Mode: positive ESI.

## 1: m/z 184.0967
95.0854 29
96.0807 30
110.0599 70 C6H8NO+ loss of C3H6O2
110.0963 21
121.0644 22
122.0962 40 C8H12N+ loss of CH2O3
124.0755 999 C7H10NO+ loss of C2H4O2
138.0910 294 C8H12NO+ loss of CH2O2
138.1273 27
149.0593 20
166.0859 294 C9H12NO2+ loss of H2O
166.1224 408
184.0966 668 precursor
Result: Ion formula C9H14NO3+; adduct and structure open. (p = 1.00). Eluted at 4.0 min.

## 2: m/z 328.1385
140.1066 999 C8H14NO+ loss of C7H8O6
153.0179 139 C7H5O4+ loss of C8H17NO3
171.0283 174 C7H7O5+ loss of C8H15NO2
201.0906 117 C13H13O2+ loss of C2H9NO5
219.1014 147 C13H15O3+ loss of C2H7NO4
229.1219 212
247.0959 260 C14H15O4+ loss of CH7NO3
247.1325 235
257.1166 129
264.1242 159
265.1065 246 C14H17O5+ loss of CH5NO2
265.1426 143
275.0910 223 C15H15O5+ loss of 2 H2O + NH3
275.1273 362
292.1176 249 C15H18NO5+ loss of 2 H2O
293.1012 432 C15H17O6+ loss of H2O + NH3
293.1376 549
310.1281 195 C15H20NO6+ loss of H2O
310.1647 110
311.1114 445 C15H19O7+ loss of NH3
311.1486 352
328.1410 130 precursor
Result: Ion formula C15H22NO7+; adduct and structure open. (p = 1.00). Eluted at 4.2 min.

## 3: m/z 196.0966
124.0755 999 C7H10NO+ loss of C3H4O2
136.0754 33
150.0909 60 C9H12NO+ loss of CH2O2
178.0859 365 C10H12NO2+ loss of H2O
178.1211 52
196.0963 346 precursor
Result: Ion formula C10H14NO3+; adduct and structure open. (p = 0.99). Eluted at 3.9 min.
